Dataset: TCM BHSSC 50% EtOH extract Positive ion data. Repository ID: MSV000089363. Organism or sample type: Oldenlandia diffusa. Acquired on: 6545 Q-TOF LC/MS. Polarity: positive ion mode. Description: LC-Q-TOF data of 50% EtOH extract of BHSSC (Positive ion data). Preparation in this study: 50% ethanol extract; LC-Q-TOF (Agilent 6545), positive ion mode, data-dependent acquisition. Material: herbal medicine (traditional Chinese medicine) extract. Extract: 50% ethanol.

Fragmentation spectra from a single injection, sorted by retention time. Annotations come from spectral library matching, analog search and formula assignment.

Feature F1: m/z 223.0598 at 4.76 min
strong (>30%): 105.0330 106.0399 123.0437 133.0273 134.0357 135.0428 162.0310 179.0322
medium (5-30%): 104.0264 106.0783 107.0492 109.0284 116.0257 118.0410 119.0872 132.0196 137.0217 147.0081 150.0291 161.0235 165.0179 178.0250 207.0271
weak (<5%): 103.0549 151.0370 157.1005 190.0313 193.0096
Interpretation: [M+H]+ of Isofraxidin (C11H10O5); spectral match. COc1cc2ccc(=O)oc2c(OC)c1O.
Peaks: 207.0271 C10H7O5+ (loss of CH4) | 179.0322 C9H7O4+ (loss of C2H4O) | 178.0250 C9H6O4+• | 165.0179 C8H5O4+ (loss of C3H6O) | 162.0310 C9H6O3+• | 161.0235 C9H5O3+ (loss of C2H6O2) | 137.0217 C7H5O3+ (loss of C4H6O2) | 135.0428 C8H7O2+ (loss of C3H4O3) | 134.0357 C8H6O2+• | 133.0273 C8H5O2+ (loss of C3H6O3) | 123.0437 C7H7O2+ | 109.0284 C6H5O2+ | 107.0492 C7H7O+ | 106.0399 C7H6O+• | 105.0330 C7H5O+

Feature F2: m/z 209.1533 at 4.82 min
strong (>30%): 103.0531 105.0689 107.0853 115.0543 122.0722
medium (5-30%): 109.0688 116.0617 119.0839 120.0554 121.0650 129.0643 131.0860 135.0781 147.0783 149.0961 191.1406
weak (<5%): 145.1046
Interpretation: Likely formula C13H20O2 ([M+H]+, ion C13H21O2+). (p = 0.92).
Peaks: 149.0961 C10H13O+ (loss of C3H8O) | 122.0722 C8H10O+• | 121.0650 C8H9O+ (loss of C5H12O) | 107.0853 C8H11+ | 105.0689 C8H9+ | 103.0531 C8H7+

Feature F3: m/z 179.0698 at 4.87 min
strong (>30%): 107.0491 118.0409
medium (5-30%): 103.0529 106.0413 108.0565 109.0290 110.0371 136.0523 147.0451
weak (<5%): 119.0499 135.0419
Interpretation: Likely formula C10H10O3 ([M+H]+, ion C10H11O3+). (p = 0.94).
Ranked candidates for C10H10O3 [M+H]+: Coniferyl aldehyde, COc1cc(C=CC=O)ccc1O, p=0.13 | something else, p=0.87
Peaks: 118.0409 C8H6O+• | 107.0491 C7H7O+ (loss of C3H4O2) | 106.0413 C7H6O+• | 103.0529 C8H7+ (loss of C2H4O3)

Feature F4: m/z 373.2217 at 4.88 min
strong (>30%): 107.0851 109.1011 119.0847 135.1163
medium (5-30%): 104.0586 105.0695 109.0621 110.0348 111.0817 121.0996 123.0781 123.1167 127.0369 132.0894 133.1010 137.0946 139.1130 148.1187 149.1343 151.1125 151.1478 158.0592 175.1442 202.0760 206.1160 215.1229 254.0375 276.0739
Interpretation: Likely formula C19H32O7 ([M+H]+, ion C19H33O7+). (p = 0.93).
Peaks: 151.1478 C11H19+ | 137.0946 C9H13O+ | 135.1163 C10H15+ | 123.1167 C9H15+ | 119.0847 C9H11+ | 109.1011 C8H13+ | 107.0851 C8H11+ | 105.0695 C8H9+

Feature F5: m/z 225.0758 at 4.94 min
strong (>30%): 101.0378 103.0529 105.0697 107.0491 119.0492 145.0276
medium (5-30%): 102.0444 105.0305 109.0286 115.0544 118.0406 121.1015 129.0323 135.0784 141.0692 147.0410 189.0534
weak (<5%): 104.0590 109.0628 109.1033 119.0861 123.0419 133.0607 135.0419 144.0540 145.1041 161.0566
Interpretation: Likely formula C11H12O5 ([M+H]+, ion C11H13O5+). (p = 0.95).
Peaks: 189.0534 C11H9O3+ (loss of 2 H2O) | 145.0276 C9H5O2+ (loss of C2H8O3) | 129.0323 C9H5O+ (loss of C2H8O4) | 119.0492 C8H7O+ | 118.0406 C8H6O+• | 115.0544 C9H7+ | 109.0286 C6H5O2+ | 107.0491 C7H7O+ | 105.0697 C8H9+ | 103.0529 C8H7+ | 101.0378 C8H5+

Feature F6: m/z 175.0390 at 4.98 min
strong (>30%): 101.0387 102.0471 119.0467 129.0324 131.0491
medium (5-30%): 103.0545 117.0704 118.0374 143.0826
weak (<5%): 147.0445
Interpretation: Ion formula C10H7O3+; adduct and structure open. (p = 0.98).
Peaks: 131.0491 C9H7O+ (loss of CO2) | 129.0324 C9H5O+ (loss of CH2O2) | 103.0545 C8H7+ (loss of C2O3) | 101.0387 C8H5+ (loss of C2H2O3)

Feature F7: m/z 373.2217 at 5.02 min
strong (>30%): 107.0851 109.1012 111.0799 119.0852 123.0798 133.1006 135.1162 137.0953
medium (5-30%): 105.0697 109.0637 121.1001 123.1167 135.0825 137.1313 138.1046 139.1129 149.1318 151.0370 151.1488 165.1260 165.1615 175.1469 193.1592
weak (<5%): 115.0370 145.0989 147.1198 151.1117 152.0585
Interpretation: Likely formula C19H32O7 ([M+H]+, ion C19H33O7+). (p = 0.94).
Peaks: 175.1469 C13H19+ | 165.1260 C11H17O+ | 151.1117 C10H15O+ | 149.1318 C11H17+ | 137.1313 C10H17+ | 137.0953 C9H13O+ | 135.1162 C10H15+ | 123.1167 C9H15+ | 123.0798 C8H11O+ | 119.0852 C9H11+ | 111.0799 C7H11O+ | 109.1012 C8H13+ | 109.0637 C7H9O+ | 107.0851 C8H11+ | 105.0697 C8H9+

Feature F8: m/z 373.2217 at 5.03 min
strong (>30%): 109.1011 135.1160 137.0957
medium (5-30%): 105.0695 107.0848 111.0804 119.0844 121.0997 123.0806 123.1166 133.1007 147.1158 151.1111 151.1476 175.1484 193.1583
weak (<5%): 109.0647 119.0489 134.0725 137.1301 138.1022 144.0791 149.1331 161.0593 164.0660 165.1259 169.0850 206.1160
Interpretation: Likely formula C19H32O7 ([M+H]+, ion C19H33O7+). (p = 0.94).
Peaks: 193.1583 C13H21O+ | 165.1259 C11H17O+ | 151.1476 C11H19+ | 151.1111 C10H15O+ | 147.1158 C11H15+ | 137.0957 C9H13O+ | 135.1160 C10H15+ | 123.1166 C9H15+ | 123.0806 C8H11O+ | 119.0844 C9H11+ | 111.0804 C7H11O+ | 109.1011 C8H13+ | 109.0647 C7H9O+ | 107.0848 C8H11+ | 105.0695 C8H9+

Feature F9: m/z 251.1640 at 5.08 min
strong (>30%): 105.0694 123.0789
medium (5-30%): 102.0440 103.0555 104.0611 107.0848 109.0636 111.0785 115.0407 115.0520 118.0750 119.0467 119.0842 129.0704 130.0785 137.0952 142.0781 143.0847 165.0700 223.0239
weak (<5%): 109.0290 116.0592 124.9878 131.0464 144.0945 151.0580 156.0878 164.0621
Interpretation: Ion formula C15H23O3+; adduct and structure open. (p = 0.94).
Ranked candidates for C15H22O3 [M+H]+: CC(C)=C1CC2OC2(C)CCC2OC2(C)CC1=O, p=0.10 | something else, p=0.90
Peaks: 137.0952 C9H13O+ | 123.0789 C8H11O+ | 119.0842 C9H11+ | 109.0636 C7H9O+ | 107.0848 C8H11+ | 105.0694 C8H9+

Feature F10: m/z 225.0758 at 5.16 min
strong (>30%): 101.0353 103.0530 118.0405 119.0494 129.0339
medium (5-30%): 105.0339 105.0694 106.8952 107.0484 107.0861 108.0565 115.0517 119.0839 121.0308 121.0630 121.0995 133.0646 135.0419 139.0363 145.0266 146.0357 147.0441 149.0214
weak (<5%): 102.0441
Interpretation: Ion formula C11H13O5+; adduct and structure open. This ion alone may not settle the call. (p = 0.95).
Peaks: 147.0441 C9H7O2+ (loss of C2H6O3) | 146.0357 C9H6O2+• | 133.0646 C9H9O+ (loss of C2H4O4) | 119.0494 C8H7O+ | 118.0405 C8H6O+• | 108.0565 C7H8O+• | 107.0484 C7H7O+ | 105.0694 C8H9+ | 105.0339 C7H5O+ | 103.0530 C8H7+

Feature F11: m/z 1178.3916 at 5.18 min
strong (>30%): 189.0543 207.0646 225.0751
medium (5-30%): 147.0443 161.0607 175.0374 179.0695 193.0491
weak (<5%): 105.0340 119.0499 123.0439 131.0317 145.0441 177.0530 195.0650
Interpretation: Ion formula C54H68NO28+; adduct and structure open. This ion alone may not settle the call. (p = 0.91).
Peaks: 225.0751 C11H13O5+ | 207.0646 C11H11O4+ | 193.0491 C10H9O4+ | 189.0543 C11H9O3+ | 179.0695 C10H11O3+ | 177.0530 C10H9O3+ | 175.0374 C10H7O3+ | 123.0439 C7H7O2+

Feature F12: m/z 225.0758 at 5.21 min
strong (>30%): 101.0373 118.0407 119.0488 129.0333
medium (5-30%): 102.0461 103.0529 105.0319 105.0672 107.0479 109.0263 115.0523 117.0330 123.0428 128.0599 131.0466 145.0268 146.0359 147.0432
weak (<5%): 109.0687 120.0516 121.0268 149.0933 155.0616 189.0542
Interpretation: Likely formula C11H12O5 ([M+H]+, ion C11H13O5+). (p = 0.97).
Peaks: 147.0432 C9H7O2+ (loss of C2H6O3) | 145.0268 C9H5O2+ (loss of C2H8O3) | 129.0333 C9H5O+ (loss of C2H8O4) | 123.0428 C7H7O2+ | 119.0488 C8H7O+ | 118.0407 C8H6O+• | 117.0330 C8H5O+ | 107.0479 C7H7O+ | 103.0529 C8H7+ | 101.0373 C8H5+
